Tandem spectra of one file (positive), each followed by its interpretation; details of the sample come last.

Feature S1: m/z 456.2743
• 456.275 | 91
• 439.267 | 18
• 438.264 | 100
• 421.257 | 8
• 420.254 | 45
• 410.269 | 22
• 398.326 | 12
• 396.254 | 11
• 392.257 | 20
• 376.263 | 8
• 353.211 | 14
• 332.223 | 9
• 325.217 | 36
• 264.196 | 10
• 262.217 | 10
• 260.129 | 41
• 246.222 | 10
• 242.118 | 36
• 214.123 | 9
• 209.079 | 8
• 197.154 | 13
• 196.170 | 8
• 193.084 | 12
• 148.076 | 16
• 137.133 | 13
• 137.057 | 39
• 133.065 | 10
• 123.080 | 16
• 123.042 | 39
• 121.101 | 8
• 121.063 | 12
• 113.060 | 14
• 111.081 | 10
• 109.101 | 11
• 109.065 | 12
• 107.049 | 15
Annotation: Ion formula C27H38NO5+; adduct and structure open. Confidence 0.99. Retention time: 7.0 min.
Annotated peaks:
  107.049 = C7H7O+
  109.065 = C7H9O+
  109.101 = C8H13+
  111.081 = C7H11O+
  113.060 = C6H9O2+
  121.101 = C9H13+
  123.080 = C8H11O+
  133.065 = C9H9O+
  137.133 = C10H17+
  148.076 = C9H10NO+
  196.170 = C12H22NO+
  197.154 = C12H21O2+
  214.123 = C14H16NO+
  242.118 = C15H16NO2+
  246.222 = C17H28N+
  260.129 = C15H18NO3+
  262.217 = C17H28NO+
  264.196 = C16H26NO2+
  325.217 = C22H29O2+
  332.223 = C20H30NO3+
  353.211 = C23H29O3+
  376.263 = C26H34NO+ loss of CH4O4
  392.257 = C23H36O5+•
  396.254 = C25H34NO3+ loss of C2H4O2
  410.269 = C26H36NO3+ loss of CH2O2
  420.254 = C27H34NO3+ loss of 2 H2O
  438.264 = C27H36NO4+ loss of H2O
  456.275 = C27H38NO5+ (precursor)

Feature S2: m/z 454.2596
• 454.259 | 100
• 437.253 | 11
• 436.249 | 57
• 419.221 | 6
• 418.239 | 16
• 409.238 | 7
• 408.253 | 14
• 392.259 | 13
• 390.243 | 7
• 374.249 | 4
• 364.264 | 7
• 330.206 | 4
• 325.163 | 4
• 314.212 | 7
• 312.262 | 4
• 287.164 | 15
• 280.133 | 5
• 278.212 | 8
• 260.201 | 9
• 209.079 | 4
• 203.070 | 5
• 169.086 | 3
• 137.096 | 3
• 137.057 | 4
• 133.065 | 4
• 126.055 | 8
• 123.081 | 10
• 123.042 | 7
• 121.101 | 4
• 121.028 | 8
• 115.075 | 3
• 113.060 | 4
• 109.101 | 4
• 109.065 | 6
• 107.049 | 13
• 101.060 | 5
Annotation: Ion formula C27H36NO5+; adduct and structure open. Confidence 0.96. Retention time: 7.0 min.
Annotated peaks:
  101.060 = C5H9O2+
  107.049 = C7H7O+
  109.065 = C7H9O+
  109.101 = C8H13+
  113.060 = C6H9O2+
  115.075 = C6H11O2+
  121.028 = C7H5O2+
  121.101 = C9H13+
  123.081 = C8H11O+
  126.055 = C6H8NO2+
  133.065 = C9H9O+
  137.096 = C9H13O+
  169.086 = C9H13O3+
  203.070 = C12H11O3+
  260.201 = C17H26NO+
  278.212 = C17H28NO2+
  280.133 = C18H18NO2+
  287.164 = C18H23O3+
  314.212 = C20H28NO2+
  330.206 = C20H28NO3+
  364.264 = C25H34NO+ loss of C2H2O4
  374.249 = C26H32NO+ loss of CH4O4
  390.243 = C26H32NO2+ loss of CH2O2 + H2O
  392.259 = C26H34NO2+ loss of CH2O3
  408.253 = C26H34NO3+ loss of CH2O2
  409.238 = C26H33O4+ loss of CH3NO
  418.239 = C27H32NO3+ loss of 2 H2O
  419.221 = C27H31O4+ loss of H2O + NH3
  436.249 = C27H34NO4+ loss of H2O
  454.259 = C27H36NO5+ (precursor)

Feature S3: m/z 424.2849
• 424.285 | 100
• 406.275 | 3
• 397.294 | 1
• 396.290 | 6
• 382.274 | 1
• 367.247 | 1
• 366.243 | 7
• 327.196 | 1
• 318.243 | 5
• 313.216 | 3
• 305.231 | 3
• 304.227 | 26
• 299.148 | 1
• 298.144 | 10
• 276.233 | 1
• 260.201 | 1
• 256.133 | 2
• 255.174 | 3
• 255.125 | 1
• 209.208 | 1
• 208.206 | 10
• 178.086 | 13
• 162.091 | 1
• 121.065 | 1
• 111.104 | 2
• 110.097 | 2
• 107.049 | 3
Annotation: Best ion formula, uncertain: C27H38NO3+. Confidence 0.83. Retention time: 7.5 min.
Annotated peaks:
  107.049 = C7H7O+
  110.097 = C7H12N+
  121.065 = C8H9O+
  178.086 = C10H12NO2+
  208.206 = C14H26N+
  255.174 = C18H23O+
  256.133 = C16H18NO2+
  276.233 = C18H30NO+
  298.144 = C18H20NO3+
  304.227 = C19H30NO2+
  313.216 = C21H29O2+
  318.243 = C20H32NO2+
  327.196 = C21H27O3+ loss of C6H11N
  366.243 = C24H32NO2+ loss of C3H6O
  382.274 = C25H36NO2+ loss of C2H2O
  396.290 = C26H38NO2+ loss of CO
  406.275 = C27H36NO2+ loss of H2O
  424.285 = C27H38NO3+ (precursor)

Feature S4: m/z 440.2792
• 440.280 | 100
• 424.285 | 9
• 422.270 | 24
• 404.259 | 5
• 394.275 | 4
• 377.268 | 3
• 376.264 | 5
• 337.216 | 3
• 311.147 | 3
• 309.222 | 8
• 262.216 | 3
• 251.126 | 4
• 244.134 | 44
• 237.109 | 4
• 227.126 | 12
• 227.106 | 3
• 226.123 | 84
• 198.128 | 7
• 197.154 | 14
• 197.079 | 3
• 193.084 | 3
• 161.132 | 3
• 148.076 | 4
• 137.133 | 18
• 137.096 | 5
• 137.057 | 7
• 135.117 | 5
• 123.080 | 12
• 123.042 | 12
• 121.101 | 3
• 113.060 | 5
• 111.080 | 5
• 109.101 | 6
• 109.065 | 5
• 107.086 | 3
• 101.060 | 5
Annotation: Best ion formula, uncertain: C27H38NO4+. Confidence 0.81. Retention time: 7.4 min.
Annotated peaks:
  101.060 = C5H9O2+
  109.065 = C7H9O+
  109.101 = C8H13+
  111.080 = C7H11O+
  113.060 = C6H9O2+
  121.101 = C9H13+
  123.080 = C8H11O+
  135.117 = C10H15+
  137.096 = C9H13O+
  137.133 = C10H17+
  148.076 = C9H10NO+
  161.132 = C12H17+
  197.154 = C12H21O2+
  198.128 = C14H16N+
  226.123 = C15H16NO+
  244.134 = C15H18NO2+
  309.222 = C22H29O+
  376.264 = C26H34NO+ loss of CH2O2 + H2O
  394.275 = C26H36NO2+ loss of CH2O2
  404.259 = C27H34NO2+ loss of 2 H2O
  422.270 = C27H36NO3+ loss of H2O
  440.280 = C27H38NO4+ (precursor)

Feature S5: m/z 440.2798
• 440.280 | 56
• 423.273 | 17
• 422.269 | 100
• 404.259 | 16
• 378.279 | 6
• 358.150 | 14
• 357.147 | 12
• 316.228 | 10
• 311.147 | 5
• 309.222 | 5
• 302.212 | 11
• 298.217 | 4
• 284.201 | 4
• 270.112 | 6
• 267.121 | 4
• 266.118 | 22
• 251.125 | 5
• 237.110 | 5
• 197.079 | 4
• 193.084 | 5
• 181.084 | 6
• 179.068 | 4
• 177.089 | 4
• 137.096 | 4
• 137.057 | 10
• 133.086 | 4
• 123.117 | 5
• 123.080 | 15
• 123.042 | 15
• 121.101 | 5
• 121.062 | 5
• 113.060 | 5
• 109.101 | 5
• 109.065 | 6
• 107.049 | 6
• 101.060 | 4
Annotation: Ion formula C27H38NO4+; adduct and structure open. Confidence 0.91. Retention time: 7.2 min.
Annotated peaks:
  101.060 = C5H9O2+
  107.049 = C7H7O+
  109.065 = C7H9O+
  109.101 = C8H13+
  113.060 = C6H9O2+
  121.101 = C9H13+
  123.080 = C8H11O+
  123.117 = C9H15+
  266.118 = C17H16NO2+
  270.112 = C16H16NO3+
  302.212 = C19H28NO2+
  309.222 = C22H29O+
  316.228 = C20H30NO2+
  378.279 = C26H36NO+ loss of CH2O3
  404.259 = C27H34NO2+ loss of 2 H2O
  422.269 = C27H36NO3+ loss of H2O
  440.280 = C27H38NO4+ (precursor)

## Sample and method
Source: Pseudomonas sp. GM24
Instrument: Q Exactive
Study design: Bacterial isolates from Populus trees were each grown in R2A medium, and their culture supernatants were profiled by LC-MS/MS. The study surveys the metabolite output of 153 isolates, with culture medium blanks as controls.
Medium: R2A
Method: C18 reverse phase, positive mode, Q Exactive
Strain: Pseudomonas sp. GM24
Extract: methanol-water (1:1)
Material: culture supernatant
Project: Populus trees 153 microbial isolates
